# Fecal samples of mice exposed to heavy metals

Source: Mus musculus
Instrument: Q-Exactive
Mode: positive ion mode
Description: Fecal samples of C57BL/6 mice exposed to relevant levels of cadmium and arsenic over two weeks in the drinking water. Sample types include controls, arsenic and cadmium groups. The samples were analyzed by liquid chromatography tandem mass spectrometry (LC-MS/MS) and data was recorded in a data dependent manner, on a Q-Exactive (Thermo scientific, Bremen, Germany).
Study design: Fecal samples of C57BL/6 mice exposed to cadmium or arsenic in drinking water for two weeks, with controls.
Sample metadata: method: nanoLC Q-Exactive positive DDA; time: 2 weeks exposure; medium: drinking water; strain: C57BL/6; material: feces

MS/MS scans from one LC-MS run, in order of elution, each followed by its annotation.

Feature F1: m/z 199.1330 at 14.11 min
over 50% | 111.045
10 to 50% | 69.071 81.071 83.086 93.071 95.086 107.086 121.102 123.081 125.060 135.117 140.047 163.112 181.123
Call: Fragment formulas: 181.123 C11H17O2+, 111.045 C6H7O2+. C11H19O3+; most likely C11H18O3 as [M+H]+. No structure assigned. Confidence 0.92.

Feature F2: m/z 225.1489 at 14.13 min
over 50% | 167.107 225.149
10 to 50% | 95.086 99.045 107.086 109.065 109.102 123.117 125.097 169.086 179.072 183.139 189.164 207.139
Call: Fragments: 207.139 C13H19O2+, 167.107 C10H15O2+, 99.045 C5H7O2+. The ion is C13H21O3+. Confidence 0.99.

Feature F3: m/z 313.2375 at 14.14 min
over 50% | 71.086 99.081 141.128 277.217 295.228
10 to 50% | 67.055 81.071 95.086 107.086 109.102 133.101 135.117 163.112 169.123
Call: Fragments: 295.228 C18H31O3+, 277.217 C18H29O2+, 99.081 C6H11O+. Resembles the [M+H]+ spectrum of FA 18:2;O (m/z 297.2424); the precursor differs by +O. So [M+H]+ of C18H32O4. The link is tentative.

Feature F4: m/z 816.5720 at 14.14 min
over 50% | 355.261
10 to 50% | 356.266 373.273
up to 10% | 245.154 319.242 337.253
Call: Unassigned.

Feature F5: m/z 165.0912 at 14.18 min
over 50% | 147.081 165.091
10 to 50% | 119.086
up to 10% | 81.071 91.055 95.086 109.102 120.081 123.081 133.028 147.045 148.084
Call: Peaks explained: 147.081 C10H11O+, 123.081 C8H11O+, 119.086 C9H11+, 109.102 C8H13+, 95.086 C7H11+. The ion is C10H13O2+. Confidence 1.00.

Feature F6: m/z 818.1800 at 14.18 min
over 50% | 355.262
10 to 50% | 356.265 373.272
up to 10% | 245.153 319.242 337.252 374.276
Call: Unknown.

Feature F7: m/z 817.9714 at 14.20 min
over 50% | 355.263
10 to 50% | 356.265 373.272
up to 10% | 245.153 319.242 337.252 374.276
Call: Not annotated.

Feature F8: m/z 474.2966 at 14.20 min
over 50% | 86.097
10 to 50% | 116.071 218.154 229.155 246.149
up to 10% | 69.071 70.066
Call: Fragment formulas: 246.149 C15H20NO2+, 229.155 C11H21N2O3+, 218.154 C14H20NO+, 116.071 C5H10NO2+, 86.097 C5H12N+, 70.066 C4H8N+. The ion is C26H40N3O5+. Class: Carboxylic acids and derivatives. Confidence 0.95.

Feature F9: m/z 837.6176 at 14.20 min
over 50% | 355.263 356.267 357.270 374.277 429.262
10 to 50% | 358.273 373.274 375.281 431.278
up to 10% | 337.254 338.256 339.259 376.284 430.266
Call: Unassigned.

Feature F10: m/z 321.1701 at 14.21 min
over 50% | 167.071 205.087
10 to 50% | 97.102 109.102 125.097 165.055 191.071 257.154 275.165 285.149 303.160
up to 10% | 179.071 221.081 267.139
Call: Fragments: 205.087 C12H13O3+, 167.071 C9H11O3+. The ion is C18H25O5+. Confidence 0.93.

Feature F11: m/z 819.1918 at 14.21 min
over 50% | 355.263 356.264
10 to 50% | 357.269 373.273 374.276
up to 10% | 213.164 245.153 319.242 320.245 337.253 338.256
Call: Unknown.

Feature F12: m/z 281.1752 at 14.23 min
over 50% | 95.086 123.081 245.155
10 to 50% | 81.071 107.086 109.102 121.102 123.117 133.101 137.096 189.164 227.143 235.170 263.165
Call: The ion is C16H25O4+. Confidence 1.00.

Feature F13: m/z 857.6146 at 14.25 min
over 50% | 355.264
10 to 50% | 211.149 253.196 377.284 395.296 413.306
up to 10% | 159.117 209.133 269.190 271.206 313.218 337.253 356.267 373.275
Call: No annotation.

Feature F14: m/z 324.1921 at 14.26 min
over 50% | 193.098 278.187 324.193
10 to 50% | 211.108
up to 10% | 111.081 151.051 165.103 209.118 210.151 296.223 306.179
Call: Assigned ions: 278.187 C15H24N3O2+, 211.108 C10H15N2O3+, 193.098 C10H13N2O2+. C16H26N3O4+; most likely C16H25N3O4 as [M+H]+. No structure assigned. Confidence 0.96.

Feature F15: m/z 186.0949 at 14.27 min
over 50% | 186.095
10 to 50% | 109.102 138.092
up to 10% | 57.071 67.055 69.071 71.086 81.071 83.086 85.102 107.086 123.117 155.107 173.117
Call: Fragments: 138.092 C8H12NO+, 109.102 C8H13+. The ion is C9H16NOS+. Confidence 0.97.

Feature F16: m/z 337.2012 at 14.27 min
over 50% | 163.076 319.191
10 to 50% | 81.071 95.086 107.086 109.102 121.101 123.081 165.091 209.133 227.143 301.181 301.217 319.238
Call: Fragment formulas: 319.191 C19H27O4+, 163.076 C10H11O2+. The ion is C19H29O5+. Confidence 0.96.

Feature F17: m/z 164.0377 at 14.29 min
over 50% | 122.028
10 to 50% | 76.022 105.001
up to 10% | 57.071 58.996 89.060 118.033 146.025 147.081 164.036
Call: Losses: CH2O2 (formic acid (or H2O + CO)) to 118.033. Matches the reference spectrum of N-acetyl-l-cysteine. Formula C5H9NO3S, ion [M+H]+, structure CC(O)=NC(CS)C(=O)O.

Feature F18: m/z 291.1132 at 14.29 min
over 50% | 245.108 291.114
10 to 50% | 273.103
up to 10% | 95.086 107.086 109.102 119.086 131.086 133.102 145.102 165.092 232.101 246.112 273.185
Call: Peaks explained: 273.103 C18H13N2O+, 245.108 C17H13N2+. C18H15N2O2+; most likely C18H14N2O2 as [M+H]+. No structure assigned. Confidence 0.98.

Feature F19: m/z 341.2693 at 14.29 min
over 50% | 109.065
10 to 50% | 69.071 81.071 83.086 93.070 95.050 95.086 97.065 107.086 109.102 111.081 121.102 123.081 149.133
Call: Fragment formulas: 121.102 C9H13+, 109.065 C7H9O+. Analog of methyl (2E,4E,8E)-7,13-dihydroxy-4,8,12-trimethyltetradeca-2,4,8-trienoate (COC(=O)C=CC(C)=CCC(O)C(C)=CCCC(C)C(C)O); mass difference +30.0470, +C2H6. Likely C20H36O4, observed as [M+H]+. The scaffold is a hypothesis.

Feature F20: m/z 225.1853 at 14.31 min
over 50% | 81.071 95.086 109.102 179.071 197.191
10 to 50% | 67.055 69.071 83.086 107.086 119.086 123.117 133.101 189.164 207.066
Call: Assigned ions: 197.191 C13H25O+, 109.102 C8H13+, 95.086 C7H11+, 81.071 C6H9+. The ion is C14H25O2+. Confidence 1.00.

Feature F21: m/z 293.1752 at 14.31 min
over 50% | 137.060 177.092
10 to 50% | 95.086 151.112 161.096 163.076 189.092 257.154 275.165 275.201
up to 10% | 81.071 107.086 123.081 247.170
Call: C17H25O4+; most likely C17H24O4 as [M+H]+. No structure assigned. Confidence 0.94.
Possible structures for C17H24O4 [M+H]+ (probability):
- 0.22 Cc1cc(O)cc2c1OC(C)(CCCC(C)C(=O)O)CC2
- 0.09 Cc1cc(O)cc2c1OC(C)(CCC=C(CO)CO)CC2
- 0.69 none of these

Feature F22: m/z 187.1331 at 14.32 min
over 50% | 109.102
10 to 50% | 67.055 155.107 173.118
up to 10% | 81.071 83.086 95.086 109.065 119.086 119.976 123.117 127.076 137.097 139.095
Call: The ion is C10H19O3+. Confidence 1.00.

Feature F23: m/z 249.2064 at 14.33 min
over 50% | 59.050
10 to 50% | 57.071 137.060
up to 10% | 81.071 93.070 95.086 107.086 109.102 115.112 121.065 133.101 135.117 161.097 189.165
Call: Fragments: 93.070 C7H9+, 59.050 C3H7O+, 57.071 C4H9+. C13H29O4+; most likely C13H28O4 as [M+H]+. No structure assigned. Confidence 0.96.
Possible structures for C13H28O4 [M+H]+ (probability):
- 0.06 2-[2-(2-butoxypropoxy)propoxy]propan-1-ol, CCCCOC(C)COC(C)COC(C)CO
- 0.06 3-[3-(3-butoxypropoxy)propoxy]propan-1-ol, CCCCOCCCOCCCOCCCO
- 0.88 none of these

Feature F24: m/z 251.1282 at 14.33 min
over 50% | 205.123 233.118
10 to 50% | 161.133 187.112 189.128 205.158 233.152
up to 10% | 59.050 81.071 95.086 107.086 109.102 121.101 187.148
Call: Fragments: 233.118 C14H17O3+, 205.123 C13H17O2+, 189.128 C13H17O+, 161.133 C12H17+. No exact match. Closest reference: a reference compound, CC(C(=O)O)=C1CCC2(C)CCC(O)C(C)C2C1=O ([M+H]+ 267.1591), shifted by -16.0313 (-CH4). Formula C14H18O4, [M+H]+. The formula is firmer than the structure.

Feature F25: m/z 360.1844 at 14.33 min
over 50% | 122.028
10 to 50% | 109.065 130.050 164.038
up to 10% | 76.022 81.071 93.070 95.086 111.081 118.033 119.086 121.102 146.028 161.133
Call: Fragment formulas: 164.038 C5H10NO3S+, 130.050 C5H8NO3+, 122.028 C3H8NO2S+, 118.033 C4H8NOS+, 109.065 C7H9O+, 76.022 C2H6NS+. C17H30NO5S+; most likely C17H29NO5S as [M+H]+. No structure assigned. Class: Carboxylic acids and derivatives. Confidence 0.93.
Possible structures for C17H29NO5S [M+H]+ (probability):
- 0.17 CCCCCCCC=CC(CC(=O)O)SCC(NC(C)=O)C(=O)O (in silico)
- 0.83 none of these

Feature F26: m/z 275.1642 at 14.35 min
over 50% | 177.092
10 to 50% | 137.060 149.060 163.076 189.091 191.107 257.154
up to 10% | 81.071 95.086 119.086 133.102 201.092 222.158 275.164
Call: Main product ions: 257.154 C17H21O2+, 177.092 C11H13O2+, 163.076 C10H11O2+, 137.060 C8H9O2+. The ion is C17H23O3+. Confidence 1.00.

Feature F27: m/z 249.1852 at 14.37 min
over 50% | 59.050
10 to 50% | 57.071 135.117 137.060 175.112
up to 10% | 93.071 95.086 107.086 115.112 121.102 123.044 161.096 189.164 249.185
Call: Main product ions: 137.060 C8H9O2+, 59.050 C3H7O+, 57.071 C4H9+. The ion is C16H25O2+. Confidence 0.99.

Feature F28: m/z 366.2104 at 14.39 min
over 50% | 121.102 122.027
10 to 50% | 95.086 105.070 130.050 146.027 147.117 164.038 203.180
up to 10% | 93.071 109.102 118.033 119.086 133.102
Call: Main product ions: 203.180 C15H23+, 164.038 C5H10NO3S+, 122.027 C3H8NO2S+, 121.102 C9H13+. Level 3: related to the [M+H]+ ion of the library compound, CC(=O)NC(CSCC=C(C)CCC=C(C)CCC=C(C)C)C(=O)O, with -H2 (-2.0157 Da). That gives C20H31NO3S ([M+H]+). Most simply two fewer hydrogens (one more ring or double bond), position undetermined. Treat the relationship as a lead only.

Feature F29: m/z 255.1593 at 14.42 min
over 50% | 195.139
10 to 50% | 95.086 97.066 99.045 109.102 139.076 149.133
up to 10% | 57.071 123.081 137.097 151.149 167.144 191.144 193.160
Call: Main product ions: 195.139 C12H19O2+, 139.076 C8H11O2+, 109.102 C8H13+, 99.045 C5H7O2+. The ion is C14H23O4+. Confidence 0.99.

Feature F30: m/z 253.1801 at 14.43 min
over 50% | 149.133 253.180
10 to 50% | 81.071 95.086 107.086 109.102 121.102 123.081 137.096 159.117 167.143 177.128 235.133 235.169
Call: Fragments: 149.133 C11H17+, 109.102 C8H13+. The ion is C15H25O3+. Confidence 1.00.

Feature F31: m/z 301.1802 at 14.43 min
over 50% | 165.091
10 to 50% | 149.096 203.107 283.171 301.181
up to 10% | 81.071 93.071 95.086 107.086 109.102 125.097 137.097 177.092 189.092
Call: Main product ions: 283.171 C19H23O2+, 203.107 C13H15O2+, 177.092 C11H13O2+, 165.091 C10H13O2+, 149.096 C10H13O+, 125.097 C8H13O+. The ion is C19H25O3+. Confidence 0.96.

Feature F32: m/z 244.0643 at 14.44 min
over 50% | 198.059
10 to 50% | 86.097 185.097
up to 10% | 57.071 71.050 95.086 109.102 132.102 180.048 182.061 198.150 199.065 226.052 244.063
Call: Fragments: 198.059 C9H12NO2S+, 180.048 C9H10NOS+, 71.050 C4H7O+, 57.071 C4H9+. C10H14NO4S+; most likely C10H13NO4S as [M+H]+. No structure assigned. Class: Carboxylic acids and derivatives. Confidence 0.81.

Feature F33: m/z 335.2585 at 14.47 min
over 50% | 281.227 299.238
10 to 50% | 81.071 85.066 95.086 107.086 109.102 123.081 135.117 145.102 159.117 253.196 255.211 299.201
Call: C21H35O3+; most likely C21H34O3 as [M+H]+. No structure assigned. Class: Steroids and steroid derivatives. Confidence 0.84.
Possible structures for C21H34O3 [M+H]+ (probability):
- 0.17 CC(=O)C1CCC2C3CC(O)C4CC(O)CCC4(C)C3CCC12C
- 0.15 5alpha-pregnan-3alpha,11beta-diol-20-one, CC(=O)C1CCC2C3CCC4CC(O)CCC4(C)C3C(O)CC12C
- 0.12 CC(=O)C1(O)CCC2C3CCC4CC(O)CCC4(C)C3CCC21C
- 0.09 3alpha,12alpha-Dihydroxy-5beta-pregnan-20-one, CC(=O)C1CCC2C3CCC4CC(O)CCC4(C)C3CC(O)C12C
- 0.04 CC(=O)C1CC(O)C2C3CCC4CCCCC4(C)C3CC(O)C12C
- 0.43 none of these
